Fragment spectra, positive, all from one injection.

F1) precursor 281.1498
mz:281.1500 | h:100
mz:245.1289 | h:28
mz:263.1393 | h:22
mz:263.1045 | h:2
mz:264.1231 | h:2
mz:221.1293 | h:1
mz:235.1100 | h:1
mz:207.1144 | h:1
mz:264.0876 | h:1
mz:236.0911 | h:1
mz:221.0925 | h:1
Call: Ion formula C14H21N2O4+; adduct and structure open. tR 130 s.
Candidates for C14H20N2O4 [M+H]+, with the chance of each: NCCCC(NC(Cc1ccccc1)C(=O)O)C(=O)O 16%; 2,5-bis(propylamino)terephthalic acid, CCCNc1cc(C(=O)O)c(NCCC)cc1C(=O)O 9%; none of these 75%
Peak formulas, by exact mass: m/z 221.1293 C12H17N2O2+ loss of C2H4O2; m/z 245.1289 C14H17N2O2+ loss of 2 H2O; m/z 263.1393 C14H19N2O3+ loss of H2O; m/z 264.1231 C14H18NO4+ loss of NH3; m/z 281.1500 C14H21N2O4+ precursor

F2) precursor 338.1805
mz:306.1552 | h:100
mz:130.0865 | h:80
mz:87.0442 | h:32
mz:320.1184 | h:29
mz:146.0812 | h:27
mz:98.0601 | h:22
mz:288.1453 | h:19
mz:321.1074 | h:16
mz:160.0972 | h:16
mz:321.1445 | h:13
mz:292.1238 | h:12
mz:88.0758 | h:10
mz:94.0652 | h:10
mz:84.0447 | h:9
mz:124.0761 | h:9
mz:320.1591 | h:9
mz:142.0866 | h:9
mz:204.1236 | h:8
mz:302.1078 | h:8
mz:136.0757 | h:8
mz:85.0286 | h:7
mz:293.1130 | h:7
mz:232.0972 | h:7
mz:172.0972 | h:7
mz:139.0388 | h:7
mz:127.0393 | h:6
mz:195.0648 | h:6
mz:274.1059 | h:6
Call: C14H28NO8+; most likely C14H27NO8 as [M+H]+. No structure assigned. tR 129 s.
Peak formulas, by exact mass: m/z 84.0447 C4H6NO+; m/z 85.0286 C4H5O2+; m/z 87.0442 C4H7O2+; m/z 88.0758 C4H10NO+; m/z 94.0652 C6H8N+; m/z 98.0601 C5H8NO+; m/z 124.0761 C7H10NO+; m/z 127.0393 C6H7O3+; m/z 130.0865 C6H12NO2+; m/z 136.0757 C8H10NO+; m/z 139.0388 C7H7O3+; m/z 142.0866 C7H12NO2+; m/z 146.0812 C6H12NO3+; m/z 160.0972 C7H14NO3+; m/z 172.0972 C8H14NO3+; m/z 204.1236 C9H18NO4+; m/z 288.1453 C13H22NO6+ loss of CH6O2; m/z 306.1552 C13H24NO7+ loss of CH4O

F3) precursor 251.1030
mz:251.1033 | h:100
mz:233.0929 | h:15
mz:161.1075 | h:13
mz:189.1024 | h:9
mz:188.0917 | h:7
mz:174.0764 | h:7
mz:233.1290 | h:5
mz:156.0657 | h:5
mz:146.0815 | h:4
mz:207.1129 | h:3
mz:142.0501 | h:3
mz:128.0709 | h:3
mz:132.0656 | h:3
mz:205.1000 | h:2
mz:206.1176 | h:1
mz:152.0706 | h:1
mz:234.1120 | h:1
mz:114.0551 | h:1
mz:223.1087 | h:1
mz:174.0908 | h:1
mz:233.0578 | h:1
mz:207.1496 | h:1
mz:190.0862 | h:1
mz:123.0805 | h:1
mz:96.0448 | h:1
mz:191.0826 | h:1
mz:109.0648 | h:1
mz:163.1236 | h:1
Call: Ion formula C12H15N2O4+; adduct and structure open. tR 90 s.
Peak formulas, by exact mass: m/z 96.0448 C5H6NO+; m/z 109.0648 C7H9O+; m/z 114.0551 C5H8NO2+; m/z 123.0805 C8H11O+; m/z 128.0709 C6H10NO2+; m/z 132.0656 C5H10NO3+; m/z 142.0501 C6H8NO3+; m/z 146.0815 C6H12NO3+; m/z 152.0706 C8H10NO2+ loss of C4H5NO2; m/z 156.0657 C7H10NO3+ loss of C5H5NO; m/z 161.1075 C10H13N2+ loss of C2H2O4; m/z 163.1236 C10H15N2+ loss of C2O4; m/z 174.0764 C7H12NO4+ loss of C5H3N; m/z 174.0908 C11H12NO+ loss of CH3NO3; m/z 189.1024 C11H13N2O+ loss of CH2O3; m/z 190.0862 C11H12NO2+ loss of CH3NO2; m/z 191.0826 C10H11N2O2+ loss of C2H4O2; m/z 207.1129 C11H15N2O2+ loss of CO2; m/z 223.1087 C11H15N2O3+ loss of CO; m/z 233.0929 C12H13N2O3+ loss of H2O; m/z 251.1033 C12H15N2O4+ precursor

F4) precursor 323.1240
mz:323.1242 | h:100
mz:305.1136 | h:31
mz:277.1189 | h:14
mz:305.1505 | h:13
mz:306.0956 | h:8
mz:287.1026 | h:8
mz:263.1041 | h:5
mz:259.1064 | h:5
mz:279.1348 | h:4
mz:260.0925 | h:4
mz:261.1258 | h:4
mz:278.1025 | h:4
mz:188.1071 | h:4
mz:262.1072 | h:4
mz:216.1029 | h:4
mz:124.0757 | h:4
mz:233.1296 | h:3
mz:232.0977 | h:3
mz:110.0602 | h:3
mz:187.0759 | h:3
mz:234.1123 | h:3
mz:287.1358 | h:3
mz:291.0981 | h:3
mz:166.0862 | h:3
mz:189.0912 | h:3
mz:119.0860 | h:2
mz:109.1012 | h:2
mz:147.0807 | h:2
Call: Ion formula C15H19N2O6+; adduct and structure open. tR 127 s.
Peak formulas, by exact mass: m/z 109.1012 C8H13+; m/z 110.0602 C6H8NO+; m/z 119.0860 C9H11+; m/z 124.0757 C7H10NO+; m/z 147.0807 C10H11O+; m/z 166.0862 C9H12NO2+; m/z 187.0759 C12H11O2+; m/z 188.1071 C12H14NO+; m/z 189.0912 C12H13O2+; m/z 216.1029 C13H14NO2+; m/z 232.0977 C13H14NO3+ loss of C2H5NO3; m/z 233.1296 C13H17N2O2+ loss of C2H2O4; m/z 234.1123 C13H16NO3+ loss of C2H3NO3; m/z 259.1064 C11H17NO6+•; m/z 260.0925 C14H14NO4+ loss of CH5NO2; m/z 262.1072 C14H16NO4+ loss of CH3NO2; m/z 277.1189 C14H17N2O4+ loss of CH2O2; m/z 278.1025 C14H16NO5+ loss of CH3NO; m/z 279.1348 C14H19N2O4+ loss of CO2; m/z 287.1026 C15H15N2O4+ loss of 2 H2O; m/z 291.0981 C14H15N2O5+ loss of CH4O; m/z 305.1136 C15H17N2O5+ loss of H2O; m/z 323.1242 C15H19N2O6+ precursor

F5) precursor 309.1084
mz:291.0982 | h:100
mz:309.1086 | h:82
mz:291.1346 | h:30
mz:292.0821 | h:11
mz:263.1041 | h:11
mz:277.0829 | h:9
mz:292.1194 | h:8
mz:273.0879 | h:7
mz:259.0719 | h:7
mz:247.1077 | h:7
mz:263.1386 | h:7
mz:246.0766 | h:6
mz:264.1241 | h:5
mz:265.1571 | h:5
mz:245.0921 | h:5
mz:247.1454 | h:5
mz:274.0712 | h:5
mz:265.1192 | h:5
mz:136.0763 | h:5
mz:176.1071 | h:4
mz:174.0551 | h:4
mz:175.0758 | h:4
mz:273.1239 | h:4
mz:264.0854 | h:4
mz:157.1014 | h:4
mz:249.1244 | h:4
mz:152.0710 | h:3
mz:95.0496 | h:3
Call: Ion formula C14H17N2O6+; adduct and structure open. tR 104 s.
Peak formulas, by exact mass: m/z 136.0763 C8H10NO+; m/z 174.0551 C10H8NO2+; m/z 175.0758 C11H11O2+; m/z 176.1071 C11H14NO+; m/z 245.0921 C13H13N2O3+ loss of CH2O2 + H2O; m/z 246.0766 C13H12NO4+ loss of CH5NO2; m/z 247.1077 C13H15N2O3+ loss of CH2O3; m/z 259.0719 C13H11N2O4+ loss of CH6O2; m/z 265.1192 C13H17N2O4+ loss of CO2; m/z 273.0879 C14H13N2O4+ loss of 2 H2O; m/z 274.0712 C14H12NO5+ loss of H2O + NH3; m/z 277.0829 C13H13N2O5+ loss of CH4O; m/z 291.0982 C14H15N2O5+ loss of H2O; m/z 292.0821 C14H14NO6+ loss of NH3; m/z 309.1086 C14H17N2O6+ precursor

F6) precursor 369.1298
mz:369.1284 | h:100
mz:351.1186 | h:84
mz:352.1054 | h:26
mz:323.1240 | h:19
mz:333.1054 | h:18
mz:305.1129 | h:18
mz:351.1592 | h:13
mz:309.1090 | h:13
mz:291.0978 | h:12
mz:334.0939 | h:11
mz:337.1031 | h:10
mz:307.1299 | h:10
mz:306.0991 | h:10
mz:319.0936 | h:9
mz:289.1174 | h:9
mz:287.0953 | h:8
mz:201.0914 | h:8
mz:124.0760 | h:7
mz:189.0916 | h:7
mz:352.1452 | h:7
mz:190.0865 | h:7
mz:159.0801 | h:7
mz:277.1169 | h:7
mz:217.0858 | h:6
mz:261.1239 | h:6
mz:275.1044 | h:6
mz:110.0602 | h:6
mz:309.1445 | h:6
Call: Ion formula C16H21N2O8+; adduct and structure open. tR 117 s.
Peak formulas, by exact mass: m/z 110.0602 C6H8NO+; m/z 124.0760 C7H10NO+; m/z 159.0801 C11H11O+; m/z 189.0916 C12H13O2+; m/z 190.0865 C11H12NO2+; m/z 201.0914 C13H13O2+; m/z 217.0858 C13H13O3+; m/z 261.1239 C14H17N2O3+; m/z 291.0978 C14H15N2O5+ loss of C2H6O3; m/z 305.1129 C15H17N2O5+ loss of CH2O2 + H2O; m/z 307.1299 C15H19N2O5+ loss of CH2O3; m/z 309.1090 C14H17N2O6+ loss of C2H4O2; m/z 319.0936 C15H15N2O6+ loss of CH6O2; m/z 323.1240 C15H19N2O6+ loss of CH2O2; m/z 337.1031 C15H17N2O7+ loss of CH4O; m/z 351.1186 C16H19N2O7+ loss of H2O; m/z 369.1284 C16H21N2O8+ precursor

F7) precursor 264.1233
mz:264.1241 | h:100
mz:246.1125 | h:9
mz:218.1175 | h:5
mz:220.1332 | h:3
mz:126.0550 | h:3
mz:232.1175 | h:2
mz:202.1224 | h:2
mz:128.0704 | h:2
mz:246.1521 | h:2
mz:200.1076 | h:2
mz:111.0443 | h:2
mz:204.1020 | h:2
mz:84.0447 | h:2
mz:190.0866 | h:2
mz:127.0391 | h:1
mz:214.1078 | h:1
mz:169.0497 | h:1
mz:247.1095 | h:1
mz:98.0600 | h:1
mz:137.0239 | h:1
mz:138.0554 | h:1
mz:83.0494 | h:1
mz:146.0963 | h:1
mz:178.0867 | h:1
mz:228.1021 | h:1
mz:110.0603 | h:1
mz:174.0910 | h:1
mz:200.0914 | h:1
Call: Ion formula C14H18NO4+; adduct and structure open. tR 94 s.
Peak formulas, by exact mass: m/z 83.0494 C5H7O+; m/z 84.0447 C4H6NO+; m/z 98.0600 C5H8NO+; m/z 110.0603 C6H8NO+; m/z 111.0443 C6H7O2+; m/z 126.0550 C6H8NO2+; m/z 127.0391 C6H7O3+; m/z 128.0704 C6H10NO2+; m/z 137.0239 C7H5O3+; m/z 138.0554 C7H8NO2+; m/z 146.0963 C10H12N+; m/z 169.0497 C8H9O4+ loss of C6H9N; m/z 174.0910 C11H12NO+ loss of C3H6O3; m/z 178.0867 C10H12NO2+ loss of C4H6O2; m/z 190.0866 C11H12NO2+ loss of C3H6O2; m/z 200.0914 C9H14NO4+ loss of C5H4; m/z 200.1076 C13H14NO+ loss of CH2O2 + H2O; m/z 202.1224 C13H16NO+ loss of CH2O3; m/z 204.1020 C12H14NO2+ loss of C2H4O2; m/z 214.1078 C10H16NO4+ loss of C4H2; m/z 218.1175 C13H16NO2+ loss of CH2O2; m/z 220.1332 C13H18NO2+ loss of CO2; m/z 228.1021 C14H14NO2+ loss of 2 H2O; m/z 246.1125 C14H16NO3+ loss of H2O; m/z 264.1241 C14H18NO4+ precursor

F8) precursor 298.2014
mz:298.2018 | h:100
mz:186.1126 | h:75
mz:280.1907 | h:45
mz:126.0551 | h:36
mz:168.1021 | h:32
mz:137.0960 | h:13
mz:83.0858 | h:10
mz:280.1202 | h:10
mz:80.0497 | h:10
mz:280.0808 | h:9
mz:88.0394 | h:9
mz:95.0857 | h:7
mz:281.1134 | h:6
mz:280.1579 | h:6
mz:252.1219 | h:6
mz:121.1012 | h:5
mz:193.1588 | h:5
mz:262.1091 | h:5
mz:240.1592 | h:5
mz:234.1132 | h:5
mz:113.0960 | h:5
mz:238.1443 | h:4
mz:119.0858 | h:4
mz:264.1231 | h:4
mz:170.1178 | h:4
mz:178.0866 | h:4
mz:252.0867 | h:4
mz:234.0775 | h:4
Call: Ion formula C16H28NO4+; adduct and structure open. tR 125 s.
Peak formulas, by exact mass: m/z 80.0497 C5H6N+; m/z 83.0858 C6H11+; m/z 88.0394 C3H6NO2+; m/z 95.0857 C7H11+; m/z 113.0960 C7H13O+; m/z 119.0858 C9H11+; m/z 121.1012 C9H13+; m/z 126.0551 C6H8NO2+; m/z 137.0960 C9H13O+; m/z 168.1021 C9H14NO2+; m/z 170.1178 C9H16NO2+; m/z 186.1126 C9H16NO3+; m/z 193.1588 C13H21O+; m/z 238.1443 C13H20NO3+ loss of C3H8O; m/z 240.1592 C13H22NO3+ loss of C3H6O; m/z 280.1907 C16H26NO3+ loss of H2O; m/z 298.2018 C16H28NO4+ precursor

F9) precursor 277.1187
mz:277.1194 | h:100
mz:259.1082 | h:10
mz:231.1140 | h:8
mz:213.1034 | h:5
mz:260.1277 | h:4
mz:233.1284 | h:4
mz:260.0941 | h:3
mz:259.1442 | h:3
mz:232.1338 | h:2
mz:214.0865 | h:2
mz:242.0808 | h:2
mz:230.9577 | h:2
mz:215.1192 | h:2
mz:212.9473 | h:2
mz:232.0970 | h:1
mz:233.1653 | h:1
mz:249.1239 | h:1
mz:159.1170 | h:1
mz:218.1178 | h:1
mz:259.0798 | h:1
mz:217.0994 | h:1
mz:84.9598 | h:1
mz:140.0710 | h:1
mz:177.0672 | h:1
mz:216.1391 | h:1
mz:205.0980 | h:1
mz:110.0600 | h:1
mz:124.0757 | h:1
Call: Ion formula C14H17N2O4+; adduct and structure open. tR 112 s.
Peak formulas, by exact mass: m/z 110.0600 C6H8NO+; m/z 124.0757 C7H10NO+; m/z 140.0710 C7H10NO2+; m/z 159.1170 C12H15+; m/z 205.0980 C11H13N2O2+ loss of C3H4O2; m/z 213.1034 C13H13N2O+ loss of CH2O2 + H2O; m/z 214.0865 C13H12NO2+ loss of CH5NO2; m/z 218.1178 C13H16NO2+ loss of CHNO2; m/z 231.1140 C13H15N2O2+ loss of CH2O2; m/z 232.0970 C13H14NO3+ loss of CH3NO; m/z 233.1284 C13H17N2O2+ loss of CO2; m/z 242.0808 C14H12NO3+ loss of H2O + NH3; m/z 249.1239 C13H17N2O3+ loss of CO; m/z 259.1082 C14H15N2O3+ loss of H2O; m/z 277.1194 C14H17N2O4+ precursor

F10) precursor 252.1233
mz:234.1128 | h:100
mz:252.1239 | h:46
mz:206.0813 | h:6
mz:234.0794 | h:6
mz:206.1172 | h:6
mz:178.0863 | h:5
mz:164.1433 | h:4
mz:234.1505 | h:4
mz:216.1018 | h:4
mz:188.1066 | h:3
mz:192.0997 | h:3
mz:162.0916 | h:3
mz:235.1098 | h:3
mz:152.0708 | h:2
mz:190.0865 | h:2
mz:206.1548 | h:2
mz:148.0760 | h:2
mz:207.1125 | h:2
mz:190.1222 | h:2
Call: C13H18NO4+; most likely C13H17NO4 as [M+H]+. No structure assigned. tR 133 s.
Peak formulas, by exact mass: m/z 164.1433 C11H18N+ loss of C2O4; m/z 178.0863 C10H12NO2+ loss of C3H6O2; m/z 206.0813 C11H12NO3+ loss of C2H6O; m/z 206.1172 C12H16NO2+ loss of CH2O2; m/z 234.1128 C13H16NO3+ loss of H2O; m/z 252.1239 C13H18NO4+ precursor

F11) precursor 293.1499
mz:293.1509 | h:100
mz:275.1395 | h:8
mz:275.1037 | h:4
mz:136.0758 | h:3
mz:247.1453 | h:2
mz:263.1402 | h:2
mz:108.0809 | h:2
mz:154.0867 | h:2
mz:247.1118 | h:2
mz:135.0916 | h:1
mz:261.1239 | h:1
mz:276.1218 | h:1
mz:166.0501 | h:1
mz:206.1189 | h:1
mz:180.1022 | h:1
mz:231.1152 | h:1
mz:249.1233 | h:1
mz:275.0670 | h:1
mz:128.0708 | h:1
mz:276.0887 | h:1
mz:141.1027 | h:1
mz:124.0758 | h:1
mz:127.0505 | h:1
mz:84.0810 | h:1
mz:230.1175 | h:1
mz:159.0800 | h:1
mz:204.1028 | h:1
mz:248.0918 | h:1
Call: Ion formula C15H21N2O4+; adduct and structure open. tR 142 s.
Peak formulas, by exact mass: m/z 84.0810 C5H10N+; m/z 108.0809 C7H10N+; m/z 124.0758 C7H10NO+; m/z 127.0505 C5H7N2O2+; m/z 128.0708 C6H10NO2+; m/z 135.0916 C8H11N2+; m/z 136.0758 C8H10NO+; m/z 141.1027 C7H13N2O+; m/z 154.0867 C8H12NO2+; m/z 159.0800 C11H11O+; m/z 166.0501 C8H8NO3+; m/z 180.1022 C10H14NO2+; m/z 204.1028 C12H14NO2+ loss of C3H7NO2; m/z 230.1175 C14H16NO2+ loss of CH5NO2; m/z 247.1453 C14H19N2O2+ loss of CH2O2; m/z 248.0918 C13H14NO4+ loss of C2H7N; m/z 249.1233 C13H17N2O3+ loss of C2H4O; m/z 261.1239 C14H17N2O3+ loss of CH4O; m/z 263.1402 C14H19N2O3+ loss of CH2O; m/z 275.1395 C15H19N2O3+ loss of H2O; m/z 293.1509 C15H21N2O4+ precursor

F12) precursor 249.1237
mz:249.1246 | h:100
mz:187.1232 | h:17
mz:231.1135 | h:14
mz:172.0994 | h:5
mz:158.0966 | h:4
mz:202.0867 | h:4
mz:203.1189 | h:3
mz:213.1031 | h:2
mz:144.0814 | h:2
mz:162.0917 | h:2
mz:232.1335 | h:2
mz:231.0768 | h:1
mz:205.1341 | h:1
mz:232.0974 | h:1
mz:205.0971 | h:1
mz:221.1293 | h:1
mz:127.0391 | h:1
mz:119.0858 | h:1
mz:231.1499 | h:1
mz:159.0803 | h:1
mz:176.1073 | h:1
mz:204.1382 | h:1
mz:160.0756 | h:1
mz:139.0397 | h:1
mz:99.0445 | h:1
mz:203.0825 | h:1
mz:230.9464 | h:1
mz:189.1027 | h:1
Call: Ion formula C13H17N2O3+; adduct and structure open. tR 113 s.
Peak formulas, by exact mass: m/z 99.0445 C5H7O2+; m/z 119.0858 C9H11+; m/z 127.0391 C6H7O3+; m/z 139.0397 C7H7O3+; m/z 144.0814 C10H10N+; m/z 158.0966 C11H12N+ loss of C2H5NO3; m/z 159.0803 C11H11O+ loss of C2H6N2O2; m/z 160.0756 C10H10NO+ loss of C3H7NO2; m/z 162.0917 C10H12NO+ loss of C3H5NO2; m/z 172.0994 C11H12N2+•; m/z 176.1073 C11H14NO+ loss of C2H3NO2; m/z 187.1232 C12H15N2+ loss of CH2O3; m/z 189.1027 C11H13N2O+ loss of C2H4O2; m/z 202.0867 C12H12NO2+ loss of CH5NO; m/z 203.0825 C11H11N2O2+ loss of C2H6O; m/z 203.1189 C12H15N2O+ loss of CH2O2; m/z 205.0971 C11H13N2O2+ loss of C2H4O; m/z 205.1341 C12H17N2O+ loss of CO2; m/z 213.1031 C13H13N2O+ loss of 2 H2O; m/z 221.1293 C12H17N2O2+ loss of CO; m/z 231.1135 C13H15N2O2+ loss of H2O; m/z 232.0974 C13H14NO3+ loss of NH3; m/z 249.1246 C13H17N2O3+ precursor

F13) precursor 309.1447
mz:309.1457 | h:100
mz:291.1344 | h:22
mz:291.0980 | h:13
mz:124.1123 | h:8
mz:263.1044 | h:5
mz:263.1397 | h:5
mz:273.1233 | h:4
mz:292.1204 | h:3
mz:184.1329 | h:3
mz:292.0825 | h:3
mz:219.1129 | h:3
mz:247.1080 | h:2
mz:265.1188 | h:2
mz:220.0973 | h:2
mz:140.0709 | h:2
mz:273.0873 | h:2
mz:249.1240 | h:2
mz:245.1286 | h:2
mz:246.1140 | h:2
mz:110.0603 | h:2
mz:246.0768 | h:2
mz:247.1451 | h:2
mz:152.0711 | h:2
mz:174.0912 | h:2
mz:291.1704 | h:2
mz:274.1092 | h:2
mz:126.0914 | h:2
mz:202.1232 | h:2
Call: Ion formula C15H21N2O5+; adduct and structure open. tR 124 s.
Peak formulas, by exact mass: m/z 110.0603 C6H8NO+; m/z 124.1123 C8H14N+; m/z 126.0914 C7H12NO+; m/z 140.0709 C7H10NO2+; m/z 152.0711 C8H10NO2+; m/z 174.0912 C11H12NO+; m/z 184.1329 C10H18NO2+; m/z 202.1232 C13H16NO+; m/z 219.1129 C12H15N2O2+ loss of C3H6O3; m/z 220.0973 C12H14NO3+ loss of C3H7NO2; m/z 245.1286 C14H17N2O2+ loss of CH2O2 + H2O; m/z 246.0768 C13H12NO4+ loss of C2H9NO; m/z 247.1080 C13H15N2O3+ loss of C2H6O2; m/z 247.1451 C14H19N2O2+ loss of CH2O3; m/z 249.1240 C13H17N2O3+ loss of C2H4O2; m/z 263.1397 C14H19N2O3+ loss of CH2O2; m/z 265.1188 C13H17N2O4+ loss of C2H4O; m/z 273.1233 C15H17N2O3+ loss of 2 H2O; m/z 291.1344 C15H19N2O4+ loss of H2O; m/z 309.1457 C15H21N2O5+ precursor

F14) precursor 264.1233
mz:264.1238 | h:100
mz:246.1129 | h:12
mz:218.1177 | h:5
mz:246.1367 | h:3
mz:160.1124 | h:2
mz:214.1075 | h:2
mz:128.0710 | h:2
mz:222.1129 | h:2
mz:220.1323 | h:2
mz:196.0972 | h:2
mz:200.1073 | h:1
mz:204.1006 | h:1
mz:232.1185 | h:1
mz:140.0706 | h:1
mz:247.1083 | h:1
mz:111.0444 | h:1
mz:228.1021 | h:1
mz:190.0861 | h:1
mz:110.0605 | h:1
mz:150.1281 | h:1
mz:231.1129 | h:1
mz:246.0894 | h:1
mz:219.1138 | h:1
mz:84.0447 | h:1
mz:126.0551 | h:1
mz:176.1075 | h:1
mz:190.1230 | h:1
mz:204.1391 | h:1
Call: Ion formula C14H18NO4+; adduct and structure open. tR 127 s.
Peak formulas, by exact mass: m/z 84.0447 C4H6NO+; m/z 110.0605 C6H8NO+; m/z 111.0444 C6H7O2+; m/z 126.0551 C6H8NO2+; m/z 128.0710 C6H10NO2+; m/z 140.0706 C7H10NO2+; m/z 150.1281 C10H16N+; m/z 160.1124 C11H14N+; m/z 176.1075 C11H14NO+ loss of C3H4O3; m/z 190.0861 C11H12NO2+ loss of C3H6O2; m/z 190.1230 C12H16NO+ loss of C2H2O3; m/z 196.0972 C10H14NO3+ loss of C4H4O; m/z 200.1073 C13H14NO+ loss of CH2O2 + H2O; m/z 214.1075 C10H16NO4+ loss of C4H2; m/z 218.1177 C13H16NO2+ loss of CH2O2; m/z 222.1129 C12H16NO3+ loss of C2H2O; m/z 228.1021 C14H14NO2+ loss of 2 H2O; m/z 246.1129 C14H16NO3+ loss of H2O; m/z 264.1238 C14H18NO4+ precursor

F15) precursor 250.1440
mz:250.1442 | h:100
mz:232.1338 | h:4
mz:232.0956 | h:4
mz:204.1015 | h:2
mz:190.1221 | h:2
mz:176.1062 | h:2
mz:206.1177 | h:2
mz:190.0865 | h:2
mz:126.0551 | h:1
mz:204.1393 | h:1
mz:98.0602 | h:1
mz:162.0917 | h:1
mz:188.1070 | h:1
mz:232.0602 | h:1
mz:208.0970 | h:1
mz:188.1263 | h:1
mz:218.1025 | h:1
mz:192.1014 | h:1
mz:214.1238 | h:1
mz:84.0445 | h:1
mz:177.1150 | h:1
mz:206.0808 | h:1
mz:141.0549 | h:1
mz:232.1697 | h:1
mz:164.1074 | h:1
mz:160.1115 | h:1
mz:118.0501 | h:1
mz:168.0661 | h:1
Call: Ion formula C14H20NO3+; adduct and structure open. tR 117 s.
Peak formulas, by exact mass: m/z 84.0445 C4H6NO+; m/z 98.0602 C5H8NO+; m/z 118.0501 C4H8NO3+; m/z 126.0551 C6H8NO2+; m/z 141.0549 C7H9O3+; m/z 160.1115 C11H14N+ loss of C3H6O3; m/z 162.0917 C10H12NO+ loss of C4H8O2; m/z 164.1074 C10H14NO+ loss of C4H6O2; m/z 168.0661 C8H10NO3+ loss of C6H10; m/z 188.1070 C12H14NO+ loss of C2H6O2; m/z 190.0865 C11H12NO2+ loss of C3H8O; m/z 190.1221 C12H16NO+ loss of C2H4O2; m/z 192.1014 C11H14NO2+ loss of C3H6O; m/z 204.1015 C12H14NO2+ loss of C2H6O; m/z 204.1393 C13H18NO+ loss of CH2O2; m/z 206.0808 C11H12NO3+ loss of C3H8; m/z 206.1177 C12H16NO2+ loss of C2H4O; m/z 208.0970 C11H14NO3+ loss of C3H6; m/z 214.1238 C14H16NO+ loss of 2 H2O; m/z 232.1338 C14H18NO2+ loss of H2O; m/z 250.1442 C14H20NO3+ precursor

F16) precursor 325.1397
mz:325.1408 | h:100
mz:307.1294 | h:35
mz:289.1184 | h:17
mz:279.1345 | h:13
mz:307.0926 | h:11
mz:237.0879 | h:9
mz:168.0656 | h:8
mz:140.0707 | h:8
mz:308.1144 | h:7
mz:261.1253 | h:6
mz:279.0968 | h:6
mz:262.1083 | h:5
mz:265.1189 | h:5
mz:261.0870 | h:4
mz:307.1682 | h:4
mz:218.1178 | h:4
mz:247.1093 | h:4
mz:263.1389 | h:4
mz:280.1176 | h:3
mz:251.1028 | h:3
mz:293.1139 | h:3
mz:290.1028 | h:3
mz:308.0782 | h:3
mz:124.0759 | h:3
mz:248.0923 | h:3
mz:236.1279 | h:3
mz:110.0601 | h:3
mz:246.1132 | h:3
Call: C15H21N2O6+; most likely C15H20N2O6 as [M+H]+. No structure assigned. tR 112 s.
Peak formulas, by exact mass: m/z 110.0601 C6H8NO+; m/z 124.0759 C7H10NO+; m/z 140.0707 C7H10NO2+; m/z 168.0656 C8H10NO3+; m/z 218.1178 C13H16NO2+; m/z 236.1279 C13H18NO3+ loss of C2H3NO3; m/z 237.0879 C11H13N2O4+ loss of C4H8O2; m/z 246.1132 C14H16NO3+ loss of CH5NO3; m/z 248.0923 C13H14NO4+ loss of C2H7NO2; m/z 251.1028 C12H15N2O4+ loss of C3H6O2; m/z 261.0870 C13H13N2O4+ loss of C2H8O2; m/z 262.1083 C14H16NO4+ loss of CH5NO2; m/z 263.1389 C14H19N2O3+ loss of CH2O3; m/z 265.1189 C13H17N2O4+ loss of C2H4O2; m/z 279.1345 C14H19N2O4+ loss of CH2O2; m/z 280.1176 C14H18NO5+ loss of CH3NO; m/z 289.1184 C15H17N2O4+ loss of 2 H2O; m/z 290.1028 C15H16NO5+ loss of H2O + NH3; m/z 293.1139 C14H17N2O5+ loss of CH4O; m/z 307.1294 C15H19N2O5+ loss of H2O; m/z 308.1144 C15H18NO6+ loss of NH3; m/z 325.1408 C15H21N2O6+ precursor

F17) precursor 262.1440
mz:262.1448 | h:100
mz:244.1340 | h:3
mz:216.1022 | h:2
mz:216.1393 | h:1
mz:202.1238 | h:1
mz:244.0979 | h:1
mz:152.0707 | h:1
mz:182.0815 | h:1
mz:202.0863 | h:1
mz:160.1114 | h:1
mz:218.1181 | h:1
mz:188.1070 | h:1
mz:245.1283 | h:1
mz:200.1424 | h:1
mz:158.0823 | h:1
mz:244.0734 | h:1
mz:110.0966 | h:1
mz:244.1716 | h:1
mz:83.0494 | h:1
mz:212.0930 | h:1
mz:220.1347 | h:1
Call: Ion formula C15H20NO3+; adduct and structure open. tR 135 s.
Peak formulas, by exact mass: m/z 83.0494 C5H7O+; m/z 110.0966 C7H12N+; m/z 152.0707 C8H10NO2+; m/z 158.0823 C7H12NO3+; m/z 160.1114 C11H14N+; m/z 182.0815 C9H12NO3+ loss of C6H8; m/z 188.1070 C12H14NO+ loss of C3H6O2; m/z 202.0863 C12H12NO2+ loss of C3H8O; m/z 202.1238 C13H16NO+ loss of C2H4O2; m/z 216.1022 C13H14NO2+ loss of C2H6O; m/z 216.1393 C14H18NO+ loss of CH2O2; m/z 218.1181 C13H16NO2+ loss of C2H4O; m/z 244.1340 C15H18NO2+ loss of H2O; m/z 262.1448 C15H20NO3+ precursor

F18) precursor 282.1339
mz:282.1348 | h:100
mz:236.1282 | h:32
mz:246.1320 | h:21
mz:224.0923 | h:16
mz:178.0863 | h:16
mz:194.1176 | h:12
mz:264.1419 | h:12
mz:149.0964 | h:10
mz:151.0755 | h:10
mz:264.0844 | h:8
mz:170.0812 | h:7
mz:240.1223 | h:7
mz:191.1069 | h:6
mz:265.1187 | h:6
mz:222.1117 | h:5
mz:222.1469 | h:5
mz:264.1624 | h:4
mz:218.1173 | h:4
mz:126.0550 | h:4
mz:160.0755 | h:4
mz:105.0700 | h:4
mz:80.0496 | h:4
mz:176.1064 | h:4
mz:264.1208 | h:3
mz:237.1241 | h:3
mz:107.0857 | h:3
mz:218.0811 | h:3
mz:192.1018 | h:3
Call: C14H20NO5+; most likely C14H19NO5 as [M+H]+. No structure assigned. tR 124 s.
Peak formulas, by exact mass: m/z 80.0496 C5H6N+; m/z 105.0700 C8H9+; m/z 107.0857 C8H11+; m/z 126.0550 C6H8NO2+; m/z 149.0964 C10H13O+; m/z 151.0755 C9H11O2+; m/z 160.0755 C10H10NO+; m/z 170.0812 C8H12NO3+; m/z 176.1064 C11H14NO+; m/z 178.0863 C10H12NO2+; m/z 191.1069 C12H15O2+ loss of C2H5NO3; m/z 192.1018 C11H14NO2+ loss of C3H6O3; m/z 194.1176 C11H16NO2+ loss of C3H4O3; m/z 218.0811 C12H12NO3+ loss of C2H8O2; m/z 218.1173 C13H16NO2+ loss of CH2O2 + H2O; m/z 224.0923 C11H14NO4+ loss of C3H6O; m/z 236.1282 C13H18NO3+ loss of CH2O2; m/z 282.1348 C14H20NO5+ precursor

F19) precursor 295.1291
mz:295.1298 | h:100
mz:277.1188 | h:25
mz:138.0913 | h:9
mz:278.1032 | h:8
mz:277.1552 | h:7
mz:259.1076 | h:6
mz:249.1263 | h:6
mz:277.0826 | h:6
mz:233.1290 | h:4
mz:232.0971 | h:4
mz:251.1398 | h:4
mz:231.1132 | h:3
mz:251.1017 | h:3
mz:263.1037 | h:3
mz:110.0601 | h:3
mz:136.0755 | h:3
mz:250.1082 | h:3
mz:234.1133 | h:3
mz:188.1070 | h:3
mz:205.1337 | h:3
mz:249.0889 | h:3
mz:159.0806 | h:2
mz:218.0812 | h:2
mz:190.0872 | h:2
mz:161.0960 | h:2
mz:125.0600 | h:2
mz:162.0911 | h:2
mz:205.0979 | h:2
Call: Ion formula C14H19N2O5+; adduct and structure open. tR 125 s.
Peak formulas, by exact mass: m/z 110.0601 C6H8NO+; m/z 125.0600 C7H9O2+; m/z 136.0755 C8H10NO+; m/z 138.0913 C8H12NO+; m/z 159.0806 C11H11O+; m/z 161.0960 C11H13O+; m/z 162.0911 C10H12NO+; m/z 188.1070 C12H14NO+; m/z 190.0872 C11H12NO2+; m/z 205.0979 C11H13N2O2+ loss of C3H6O3; m/z 205.1337 C12H17N2O+ loss of C2H2O4; m/z 218.0812 C12H12NO3+ loss of C2H7NO2; m/z 231.1132 C13H15N2O2+ loss of CH2O2 + H2O; m/z 232.0971 C13H14NO3+ loss of CH5NO2; m/z 233.1290 C13H17N2O2+ loss of CH2O3; m/z 234.1133 C13H16NO3+ loss of CH3NO2; m/z 250.1082 C13H16NO4+ loss of CH3NO; m/z 251.1398 C13H19N2O3+ loss of CO2; m/z 259.1076 C14H15N2O3+ loss of 2 H2O; m/z 263.1037 C13H15N2O4+ loss of CH4O; m/z 277.1188 C14H17N2O4+ loss of H2O; m/z 278.1032 C14H16NO5+ loss of NH3; m/z 295.1298 C14H19N2O5+ precursor

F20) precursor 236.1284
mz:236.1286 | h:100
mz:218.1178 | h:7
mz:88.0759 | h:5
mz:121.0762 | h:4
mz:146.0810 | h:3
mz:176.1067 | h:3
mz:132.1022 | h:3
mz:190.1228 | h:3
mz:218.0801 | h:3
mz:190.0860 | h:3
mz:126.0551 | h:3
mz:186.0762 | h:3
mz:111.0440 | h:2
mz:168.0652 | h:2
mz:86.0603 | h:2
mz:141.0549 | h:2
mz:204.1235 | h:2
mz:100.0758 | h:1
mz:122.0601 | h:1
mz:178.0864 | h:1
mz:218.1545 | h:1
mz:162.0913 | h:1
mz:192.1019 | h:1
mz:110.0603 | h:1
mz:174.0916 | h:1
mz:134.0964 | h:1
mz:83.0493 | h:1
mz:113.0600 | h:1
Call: Ion formula C13H18NO3+; adduct and structure open. tR 93 s.
Peak formulas, by exact mass: m/z 83.0493 C5H7O+; m/z 86.0603 C4H8NO+; m/z 88.0759 C4H10NO+; m/z 100.0758 C5H10NO+; m/z 110.0603 C6H8NO+; m/z 111.0440 C6H7O2+; m/z 113.0600 C6H9O2+; m/z 122.0601 C7H8NO+; m/z 126.0551 C6H8NO2+; m/z 132.1022 C6H14NO2+; m/z 134.0964 C9H12N+; m/z 141.0549 C7H9O3+ loss of C6H9N; m/z 146.0810 C6H12NO3+ loss of C7H6; m/z 162.0913 C10H12NO+ loss of C3H6O2; m/z 168.0652 C8H10NO3+ loss of C5H8; m/z 174.0916 C11H12NO+ loss of C2H6O2; m/z 176.1067 C11H14NO+ loss of C2H4O2; m/z 178.0864 C10H12NO2+ loss of C3H6O; m/z 190.0860 C11H12NO2+ loss of C2H6O; m/z 190.1228 C12H16NO+ loss of CH2O2; m/z 192.1019 C11H14NO2+ loss of C2H4O; m/z 218.1178 C13H16NO2+ loss of H2O; m/z 236.1286 C13H18NO3+ precursor

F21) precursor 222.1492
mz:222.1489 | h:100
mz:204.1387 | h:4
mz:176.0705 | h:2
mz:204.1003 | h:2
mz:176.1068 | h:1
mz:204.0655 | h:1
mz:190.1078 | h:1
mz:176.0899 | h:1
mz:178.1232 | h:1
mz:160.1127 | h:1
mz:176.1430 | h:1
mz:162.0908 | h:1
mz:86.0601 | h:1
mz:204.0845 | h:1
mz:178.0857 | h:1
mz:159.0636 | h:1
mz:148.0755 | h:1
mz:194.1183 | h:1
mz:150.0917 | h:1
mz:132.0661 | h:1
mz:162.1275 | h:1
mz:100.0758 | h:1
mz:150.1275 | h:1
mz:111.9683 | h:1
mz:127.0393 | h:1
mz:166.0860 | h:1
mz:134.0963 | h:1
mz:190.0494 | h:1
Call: Ion formula C13H20NO2+; adduct and structure open. tR 94 s.
Peak formulas, by exact mass: m/z 86.0601 C4H8NO+; m/z 100.0758 C5H10NO+; m/z 134.0963 C9H12N+ loss of C4H8O2; m/z 148.0755 C9H10NO+ loss of C4H10O; m/z 150.0917 C9H12NO+ loss of C4H8O; m/z 150.1275 C10H16N+ loss of C3H4O2; m/z 160.1127 C11H14N+ loss of C2H6O2; m/z 162.0908 C10H12NO+ loss of C3H8O; m/z 162.1275 C11H16N+ loss of C2H4O2; m/z 166.0860 C9H12NO2+ loss of C4H8; m/z 176.1068 C11H14NO+ loss of C2H6O; m/z 176.1430 C12H18N+ loss of CH2O2; m/z 178.0857 C10H12NO2+ loss of C3H8; m/z 178.1232 C11H16NO+ loss of C2H4O; m/z 194.1183 C11H16NO2+ loss of C2H4; m/z 204.1387 C13H18NO+ loss of H2O; m/z 222.1489 C13H20NO2+ precursor

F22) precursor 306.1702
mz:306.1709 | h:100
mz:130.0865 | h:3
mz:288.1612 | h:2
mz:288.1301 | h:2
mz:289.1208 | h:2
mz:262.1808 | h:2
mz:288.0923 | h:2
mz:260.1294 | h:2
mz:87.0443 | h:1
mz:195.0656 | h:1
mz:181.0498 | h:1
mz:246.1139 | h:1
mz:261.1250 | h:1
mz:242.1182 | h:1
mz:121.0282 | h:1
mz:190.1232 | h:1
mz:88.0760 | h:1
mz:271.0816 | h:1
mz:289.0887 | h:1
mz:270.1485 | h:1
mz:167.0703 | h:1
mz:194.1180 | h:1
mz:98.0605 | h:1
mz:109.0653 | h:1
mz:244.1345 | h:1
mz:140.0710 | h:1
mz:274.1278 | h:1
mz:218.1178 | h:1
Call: Ion formula C17H24NO4+; adduct and structure open. tR 130 s.
Peak formulas, by exact mass: m/z 87.0443 C4H7O2+; m/z 88.0760 C4H10NO+; m/z 98.0605 C5H8NO+; m/z 109.0653 C7H9O+; m/z 121.0282 C7H5O2+; m/z 130.0865 C6H12NO2+; m/z 140.0710 C7H10NO2+; m/z 167.0703 C9H11O3+; m/z 181.0498 C9H9O4+; m/z 190.1232 C12H16NO+; m/z 194.1180 C11H16NO2+; m/z 195.0656 C10H11O4+; m/z 218.1178 C13H16NO2+ loss of C4H8O2; m/z 242.1182 C15H16NO2+ loss of C2H8O2; m/z 244.1345 C15H18NO2+ loss of C2H6O2; m/z 260.1294 C15H18NO3+ loss of C2H6O; m/z 262.1808 C16H24NO2+ loss of CO2; m/z 270.1485 C17H20NO2+ loss of 2 H2O; m/z 306.1709 C17H24NO4+ precursor

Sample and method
Source given for the study: environmental samples
Mass spectrometer: Q Exactive
Sample: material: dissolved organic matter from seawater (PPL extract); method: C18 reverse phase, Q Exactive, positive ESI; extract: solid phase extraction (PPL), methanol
Dataset: Lab ETNP 2017 and 2018
